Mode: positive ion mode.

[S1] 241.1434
241.1435 | 70.8 (C13H21O4+ precursor); 223.1693 | 31.2; 223.1330 | 26.4 (C13H19O3+ loss of H2O); 207.1382 | 19.5; 205.1227 | 27.7 (C13H17O2+ loss of 2 H2O); 196.1338 | 87.2; 181.1225 | 51.2 (C11H17O2+ loss of C2H4O2); 165.1276 | 24.6 (C11H17O+ loss of C2H4O3);
165.0911 | 22.7 (C10H13O2+ loss of C3H8O2); 163.1117 | 37.0 (C11H15O+ loss of C2H6O3); 145.1015 | 19.1 (C11H13+ loss of C2H8O4); 141.0914 | 23.6 (C8H13O2+); 139.1121 | 53.9 (C9H15O+); 137.0965 | 35.4 (C9H13O+); 133.1015 | 18.5 (C10H13+); 129.0549 | 28.7 (C6H9O3+);
125.0964 | 56.1 (C8H13O+); 123.1170 | 50.5 (C9H15+); 123.0806 | 45.1; 121.1014 | 88.6 (C9H13+); 119.0858 | 21.9 (C9H11+); 111.0806 | 18.9 (C7H11O+); 109.0650 | 21.3 (C7H9O+); 107.0856 | 21.9 (C8H11+);
101.0598 | 54.6 (C5H9O2+); 99.0805 | 22.9 (C6H11O+); 99.0441 | 59.2 (C5H7O2+); 97.0649 | 25.2 (C6H9O+); 95.0856 | 92.4 (C7H11+); 93.0699 | 35.8 (C7H9+); 85.0649 | 20.7 (C5H9O+); 83.0493 | 100.0 (C5H7O+);
81.0700 | 36.3 (C6H9+); 71.0494 | 19.6 (C4H7O+); 57.0704 | 24.4 (C4H9+); 55.0547 | 19.8 (C4H7+)
Identity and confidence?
Tentative composition C13H21O4+. Observed at 3.2 min.

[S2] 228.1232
150.0631 | 10.5; 149.0598 | 100.0 (C9H9O2+ loss of C2H9NO2); 105.0336 | 28.9 (C7H5O+)
What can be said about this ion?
The ion is C11H18NO4+. Class: Benzene and substituted derivatives. Observed at 3.2 min.

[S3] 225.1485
225.1486 | 11.9 (C13H21O3+ precursor); 207.1384 | 31.7 (C13H19O2+ loss of H2O); 191.1071 | 30.9 (C12H15O2+ loss of CH6O); 189.1277 | 13.1 (C13H17O+ loss of 2 H2O); 181.1226 | 37.5 (C11H17O2+ loss of C2H4O); 163.1118 | 39.2 (C11H15O+ loss of C2H6O2); 153.1276 | 19.4 (C10H17O+ loss of C3H4O2); 151.1120 | 14.8 (C10H15O+ loss of C3H6O2);
149.0963 | 60.3 (C10H13O+ loss of C3H8O2); 147.1171 | 18.8 (C11H15+ loss of C2H6O3); 145.1015 | 17.0 (C11H13+ loss of C2H8O3); 135.1172 | 16.3 (C10H15+ loss of C3H6O3); 135.0808 | 22.9 (C9H11O+ loss of C4H10O2); 133.1015 | 18.1 (C10H13+ loss of C3H8O3); 131.0859 | 15.1 (C10H11+ loss of C3H10O3); 127.0757 | 12.2 (C7H11O2+ loss of C6H10O);
125.0964 | 16.0 (C8H13O+); 123.0807 | 18.2; 121.1014 | 22.2 (C9H13+); 119.0858 | 19.4 (C9H11+); 111.0806 | 24.5 (C7H11O+); 111.0442 | 46.7 (C6H7O2+); 109.1014 | 32.8 (C8H13+); 109.0650 | 13.5 (C7H9O+);
107.0857 | 27.8 (C8H11+); 105.0701 | 11.2 (C8H9+); 99.0805 | 10.4 (C6H11O+); 99.0441 | 100.0 (C5H7O2+); 97.0649 | 15.2 (C6H9O+); 95.0856 | 11.7 (C7H11+); 95.0492 | 10.5 (C6H7O+); 93.0699 | 16.2 (C7H9+);
83.0493 | 23.4 (C5H7O+); 81.0701 | 12.3 (C6H9+); 71.0494 | 21.5 (C4H7O+); 67.0546 | 15.5 (C5H7+)
Which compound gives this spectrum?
The ion is C13H21O3+. Observed at 3.2 min.

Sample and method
Source: Homo sapiens
Acquired on: Q Exactive
Study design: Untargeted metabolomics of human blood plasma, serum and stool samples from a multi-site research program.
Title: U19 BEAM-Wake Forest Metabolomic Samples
